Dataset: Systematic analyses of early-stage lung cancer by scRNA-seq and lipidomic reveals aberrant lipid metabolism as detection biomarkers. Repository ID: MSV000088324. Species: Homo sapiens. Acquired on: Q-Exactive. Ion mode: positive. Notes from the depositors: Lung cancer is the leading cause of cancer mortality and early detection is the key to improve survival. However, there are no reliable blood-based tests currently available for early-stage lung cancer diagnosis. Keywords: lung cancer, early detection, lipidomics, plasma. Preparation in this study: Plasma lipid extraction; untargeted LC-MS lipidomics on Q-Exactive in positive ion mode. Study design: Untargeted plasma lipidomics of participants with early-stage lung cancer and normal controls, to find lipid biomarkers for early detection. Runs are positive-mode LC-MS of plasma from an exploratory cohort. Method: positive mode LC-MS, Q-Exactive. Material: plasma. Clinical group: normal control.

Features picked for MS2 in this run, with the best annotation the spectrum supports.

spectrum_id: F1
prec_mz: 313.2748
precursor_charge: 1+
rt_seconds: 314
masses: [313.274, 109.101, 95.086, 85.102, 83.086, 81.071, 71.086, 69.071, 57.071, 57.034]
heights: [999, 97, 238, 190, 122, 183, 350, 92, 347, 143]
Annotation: The ion is C19H37O3+. May be an in-source fragment.

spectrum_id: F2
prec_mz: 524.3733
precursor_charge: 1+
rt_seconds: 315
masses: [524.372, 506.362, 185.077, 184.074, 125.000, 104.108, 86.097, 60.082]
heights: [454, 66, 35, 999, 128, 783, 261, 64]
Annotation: Fragments are those of a lysophosphatidylcholine. Mass fits LPC 18:0, C26H54NO7P, as [M+H]+. Branching and the place of the chain on the backbone are not determined.

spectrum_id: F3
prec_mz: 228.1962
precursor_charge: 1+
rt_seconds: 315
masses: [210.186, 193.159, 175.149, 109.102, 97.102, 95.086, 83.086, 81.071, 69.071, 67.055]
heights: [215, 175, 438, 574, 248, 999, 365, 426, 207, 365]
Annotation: The ion is C13H26NO2+. Class: Fatty Acyls.

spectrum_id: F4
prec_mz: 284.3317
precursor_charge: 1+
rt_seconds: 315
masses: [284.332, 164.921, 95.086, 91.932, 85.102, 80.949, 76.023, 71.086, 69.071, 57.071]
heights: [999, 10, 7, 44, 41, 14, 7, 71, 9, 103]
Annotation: The ion is C19H42N+. Class: Organonitrogen compounds.

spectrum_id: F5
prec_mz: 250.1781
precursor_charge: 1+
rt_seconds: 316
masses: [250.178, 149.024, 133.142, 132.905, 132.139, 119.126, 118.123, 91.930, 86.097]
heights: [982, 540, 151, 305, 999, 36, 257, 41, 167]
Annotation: The ion is C13H25NNaO2+. Another ion of the same compound would help confirm this.

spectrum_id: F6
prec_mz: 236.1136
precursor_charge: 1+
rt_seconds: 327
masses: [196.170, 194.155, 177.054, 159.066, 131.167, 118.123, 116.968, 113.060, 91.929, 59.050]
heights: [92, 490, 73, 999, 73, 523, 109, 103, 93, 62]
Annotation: The ion is C9H18NO6+.

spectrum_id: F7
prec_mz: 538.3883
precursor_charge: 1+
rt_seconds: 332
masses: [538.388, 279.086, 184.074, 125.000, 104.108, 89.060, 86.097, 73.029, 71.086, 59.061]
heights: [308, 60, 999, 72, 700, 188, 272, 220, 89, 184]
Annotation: [M+H]+ of LPC 19:0, C27H56NO7P (rule-based lipid annotation). The spectrum gives chain length, not branching or attachment site.

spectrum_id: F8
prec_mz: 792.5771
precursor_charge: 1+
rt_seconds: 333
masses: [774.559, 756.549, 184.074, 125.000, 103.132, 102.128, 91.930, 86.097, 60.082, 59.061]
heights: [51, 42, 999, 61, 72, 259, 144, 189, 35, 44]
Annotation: Lipid PC 34:1;O2 (C42H82NO10P, [M+H]+); chains and positions are not fixed.

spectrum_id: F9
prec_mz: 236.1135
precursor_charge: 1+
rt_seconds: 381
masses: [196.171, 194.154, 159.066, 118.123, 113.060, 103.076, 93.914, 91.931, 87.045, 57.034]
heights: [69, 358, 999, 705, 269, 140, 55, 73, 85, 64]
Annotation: The ion is C9H18NO6+.

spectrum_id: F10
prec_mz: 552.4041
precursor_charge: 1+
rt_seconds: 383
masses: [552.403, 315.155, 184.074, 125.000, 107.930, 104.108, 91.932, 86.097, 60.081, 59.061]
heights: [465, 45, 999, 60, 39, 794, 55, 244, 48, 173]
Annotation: Level 3: LPC 20:0 | C28H58NO7P | [M+H]+.

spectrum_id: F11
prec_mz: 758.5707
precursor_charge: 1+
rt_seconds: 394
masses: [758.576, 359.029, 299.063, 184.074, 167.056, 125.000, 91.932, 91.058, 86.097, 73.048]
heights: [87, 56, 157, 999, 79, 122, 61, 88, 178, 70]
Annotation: [M+H]+ of PC 34:2, C42H80NO8P (rule-based lipid annotation). Only the total of carbons and double bonds is known.

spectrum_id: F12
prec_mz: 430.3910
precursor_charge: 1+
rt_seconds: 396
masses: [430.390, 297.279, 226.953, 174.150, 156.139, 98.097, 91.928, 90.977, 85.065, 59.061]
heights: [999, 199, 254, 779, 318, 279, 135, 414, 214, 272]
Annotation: Ion C25H52NO4+, likely [M+H]+ of C25H51NO4; structure open. Class: Fatty Acyls.
Structure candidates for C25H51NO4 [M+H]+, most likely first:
- CCCCCCCCCCCCCCCC(=O)OC(C)CN(CC(C)O)CC(C)O (in silico): 0.19
- something else: 0.81

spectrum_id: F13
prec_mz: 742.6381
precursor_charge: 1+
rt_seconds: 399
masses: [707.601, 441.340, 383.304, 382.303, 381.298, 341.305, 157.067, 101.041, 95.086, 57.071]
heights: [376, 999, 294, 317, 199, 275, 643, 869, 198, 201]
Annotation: Formula only (level 4): ion C47H84NO5+; adduct uncertain.

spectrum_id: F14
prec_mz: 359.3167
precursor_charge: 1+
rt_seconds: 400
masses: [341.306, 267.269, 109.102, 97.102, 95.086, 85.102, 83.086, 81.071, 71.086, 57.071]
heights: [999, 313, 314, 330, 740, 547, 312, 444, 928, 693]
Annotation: [M+H]+ of MG 18:0, C21H42O4; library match, given at the level the spectrum supports. Branching and the place of the chain on the backbone are not determined.

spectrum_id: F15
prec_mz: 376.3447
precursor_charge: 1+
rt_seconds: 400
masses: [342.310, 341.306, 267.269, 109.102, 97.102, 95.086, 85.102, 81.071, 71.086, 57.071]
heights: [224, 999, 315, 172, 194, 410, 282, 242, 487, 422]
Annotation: Level 3: C21H42O4 | [M+NH4]+ | MG 18:0 or isomer. Branching and the place of the chain on the backbone are not determined.

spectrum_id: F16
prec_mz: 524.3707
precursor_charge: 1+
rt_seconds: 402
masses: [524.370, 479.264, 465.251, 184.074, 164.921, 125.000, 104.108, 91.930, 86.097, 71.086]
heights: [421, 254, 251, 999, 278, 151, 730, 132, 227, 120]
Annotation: Lipid: LPC 18:0 (C26H54NO7P, [M+H]+).

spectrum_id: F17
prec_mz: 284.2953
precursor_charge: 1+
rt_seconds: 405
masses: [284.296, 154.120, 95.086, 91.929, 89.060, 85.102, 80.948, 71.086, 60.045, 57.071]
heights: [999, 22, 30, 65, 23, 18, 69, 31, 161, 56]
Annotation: Ion C18H38NO+, likely [M+H]+ of C18H37NO; structure open.
Structure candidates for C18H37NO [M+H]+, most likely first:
- N-hexadecylacetamide, CCCCCCCCCCCCCCCCNC(C)=O: 0.40
- something else: 0.60

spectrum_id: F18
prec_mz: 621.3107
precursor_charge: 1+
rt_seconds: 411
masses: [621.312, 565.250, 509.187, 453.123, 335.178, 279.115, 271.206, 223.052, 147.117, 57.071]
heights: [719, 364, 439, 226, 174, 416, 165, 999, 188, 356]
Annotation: The ion is C33H51O7P2+. Class: Benzene and substituted derivatives.

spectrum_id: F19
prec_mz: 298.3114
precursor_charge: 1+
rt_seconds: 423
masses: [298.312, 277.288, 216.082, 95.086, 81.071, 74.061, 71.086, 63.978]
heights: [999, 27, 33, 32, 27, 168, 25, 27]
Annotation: The ion is C19H40NO+.

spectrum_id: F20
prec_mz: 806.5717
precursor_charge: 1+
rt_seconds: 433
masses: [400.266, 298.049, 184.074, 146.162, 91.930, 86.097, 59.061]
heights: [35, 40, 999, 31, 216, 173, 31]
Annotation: [M+H]+ of PC 38:6, C46H80NO8P (rule-based lipid annotation).

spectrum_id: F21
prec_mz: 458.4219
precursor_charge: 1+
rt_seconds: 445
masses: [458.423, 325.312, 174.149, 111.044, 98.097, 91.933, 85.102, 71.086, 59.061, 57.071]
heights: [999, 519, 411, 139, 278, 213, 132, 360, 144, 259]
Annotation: The ion is C27H56NO4+. Class: Fatty Acyls.
Structure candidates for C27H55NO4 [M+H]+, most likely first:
- CCCCCCCCCCCCCCCCCC(=O)OC(C)CN(CC(C)O)CC(C)O (in silico): 0.12
- something else: 0.88

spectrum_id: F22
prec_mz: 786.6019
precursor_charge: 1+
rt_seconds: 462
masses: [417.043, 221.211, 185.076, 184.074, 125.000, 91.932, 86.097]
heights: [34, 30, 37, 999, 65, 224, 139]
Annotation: phosphatidylcholine; PC 36:2; C44H84NO8P; [M+H]+.

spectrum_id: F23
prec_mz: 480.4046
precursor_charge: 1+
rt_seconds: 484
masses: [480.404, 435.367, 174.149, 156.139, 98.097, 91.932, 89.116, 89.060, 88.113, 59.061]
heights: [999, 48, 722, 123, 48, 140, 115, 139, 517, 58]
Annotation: The ion is C27H55NNaO4+. Class: Fatty Acyls. Another ion of the same compound would help confirm this.

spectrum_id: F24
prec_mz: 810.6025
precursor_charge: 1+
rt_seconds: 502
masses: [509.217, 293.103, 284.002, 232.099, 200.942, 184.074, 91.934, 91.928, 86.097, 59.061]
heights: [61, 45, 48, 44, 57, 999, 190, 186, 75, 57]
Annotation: Fragments are those of a phosphatidylcholine. Mass fits PC 38:4, C46H84NO8P, as [M+H]+. Sum composition; the individual chains are not resolved.

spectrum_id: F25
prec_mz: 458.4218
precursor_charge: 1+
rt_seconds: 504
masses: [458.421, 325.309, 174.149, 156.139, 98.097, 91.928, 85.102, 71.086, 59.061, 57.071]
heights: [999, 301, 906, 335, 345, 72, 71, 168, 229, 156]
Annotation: The ion is C27H56NO4+. Class: Fatty Acyls.
Structure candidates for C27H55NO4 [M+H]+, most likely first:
- CCCCCCCCCCCCCCCCCC(=O)OC(C)CN(CC(C)O)CC(C)O (in silico): 0.12
- something else: 0.88

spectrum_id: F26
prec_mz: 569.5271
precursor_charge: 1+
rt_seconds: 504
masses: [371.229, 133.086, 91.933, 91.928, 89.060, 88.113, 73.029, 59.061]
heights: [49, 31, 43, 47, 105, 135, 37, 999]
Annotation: The ion is C34H69N2O4+. Another ion of the same compound would help confirm this.

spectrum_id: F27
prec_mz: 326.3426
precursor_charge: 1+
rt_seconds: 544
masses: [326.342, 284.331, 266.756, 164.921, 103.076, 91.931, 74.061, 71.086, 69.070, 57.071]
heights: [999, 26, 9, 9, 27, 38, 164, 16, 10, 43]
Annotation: Ion C21H44NO+, likely [M+H]+ of C21H43NO; structure open.
Structure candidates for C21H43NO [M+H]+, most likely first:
- N-methyl-N-octadecylacetamide, CCCCCCCCCCCCCCCCCCN(C)C(C)=O: 0.48
- something else: 0.52

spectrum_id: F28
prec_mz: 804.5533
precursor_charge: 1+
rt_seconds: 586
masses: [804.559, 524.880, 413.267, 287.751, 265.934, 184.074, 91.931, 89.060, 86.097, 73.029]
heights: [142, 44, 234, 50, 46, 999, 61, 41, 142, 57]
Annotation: Level 3: PC 38:7 | C46H78NO8P | [M+H]+. Sum composition; the individual chains are not resolved.

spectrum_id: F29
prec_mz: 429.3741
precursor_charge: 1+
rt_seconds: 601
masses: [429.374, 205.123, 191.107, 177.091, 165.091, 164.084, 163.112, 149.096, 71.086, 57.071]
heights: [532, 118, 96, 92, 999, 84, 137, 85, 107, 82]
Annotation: The ion is C29H49O2+.
Structure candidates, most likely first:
- Cc1c(C)c2c(c(C)c1O)C=CC(C)(CCCC(C)CCCC(C)CCCC(C)C)O2 as [M+H]+: 0.12
- Tocopherylquinone, CC1=C(C)C(=O)C(CCC(C)(O)CCCC(C)CCCC(C)CCCC(C)C)=C(C)C1=O as [M+H-H2O]+: 0.09
- Cc1c(C)c2c(c(C)c1O)CCC(C)(CCCC(C)CCCC(C)CCCC(C)(C)O)O2 as [M+H-H2O]+: 0.04
- 13-hydroxy-alpha-tocopherol, Cc1c(C)c2c(c(C)c1O)CCC(C)(CCCC(C)CCCC(C)CCCC(C)CO)O2 as [M+H-H2O]+: 0.03
- something else: 0.72

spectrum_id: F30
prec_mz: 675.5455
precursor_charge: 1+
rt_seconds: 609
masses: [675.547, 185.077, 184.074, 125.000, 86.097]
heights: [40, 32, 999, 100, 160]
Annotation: sphingomyelin; SM 32:1;O2; C37H75N2O6P; [M+H]+. Only the total of carbons and double bonds is known.

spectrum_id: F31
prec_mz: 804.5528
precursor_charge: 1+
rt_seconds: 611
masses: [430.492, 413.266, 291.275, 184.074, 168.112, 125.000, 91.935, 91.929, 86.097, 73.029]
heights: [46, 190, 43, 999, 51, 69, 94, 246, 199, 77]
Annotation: phosphatidylcholine; PC 38:7; C46H78NO8P; [M+H]+.

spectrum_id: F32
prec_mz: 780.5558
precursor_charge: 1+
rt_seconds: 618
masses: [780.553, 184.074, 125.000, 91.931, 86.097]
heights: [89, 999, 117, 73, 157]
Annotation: phosphatidylcholine; PC 36:5; C44H78NO8P; [M+H]+.

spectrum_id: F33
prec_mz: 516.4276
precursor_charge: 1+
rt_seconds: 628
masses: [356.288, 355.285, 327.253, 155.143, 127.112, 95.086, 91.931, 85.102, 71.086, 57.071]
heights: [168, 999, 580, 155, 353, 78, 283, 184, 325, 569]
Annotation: Ion C29H58NO6+, likely [M+NH4]+ of C29H54O6; structure open. Class: Glycerolipids.

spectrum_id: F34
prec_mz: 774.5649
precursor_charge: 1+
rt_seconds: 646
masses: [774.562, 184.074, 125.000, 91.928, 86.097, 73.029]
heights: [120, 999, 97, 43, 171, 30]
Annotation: The ion is C42H81NO9P+.

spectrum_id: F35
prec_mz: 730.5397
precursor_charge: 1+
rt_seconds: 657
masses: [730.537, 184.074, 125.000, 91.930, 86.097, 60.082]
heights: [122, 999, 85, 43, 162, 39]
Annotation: Level 3: PC 32:2 | C40H76NO8P | [M+H]+. Sum composition; the individual chains are not resolved.

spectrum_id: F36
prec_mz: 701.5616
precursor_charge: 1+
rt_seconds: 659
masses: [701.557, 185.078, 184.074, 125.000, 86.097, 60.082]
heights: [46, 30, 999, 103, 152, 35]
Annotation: SM 34:2;O2, C39H77N2O6P, [M+H]+; sphingomyelin by its class-specific fragments.

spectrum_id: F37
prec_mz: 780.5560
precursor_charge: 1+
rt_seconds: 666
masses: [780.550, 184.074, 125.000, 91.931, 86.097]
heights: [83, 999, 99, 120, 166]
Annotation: Fragments are those of a phosphatidylcholine. Mass fits PC 36:5, C44H78NO8P, as [M+H]+.

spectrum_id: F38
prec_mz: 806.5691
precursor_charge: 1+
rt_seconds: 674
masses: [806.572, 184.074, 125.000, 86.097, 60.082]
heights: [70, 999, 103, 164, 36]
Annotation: PC 38:6, C46H80NO8P, [M+H]+; phosphatidylcholine by its class-specific fragments.
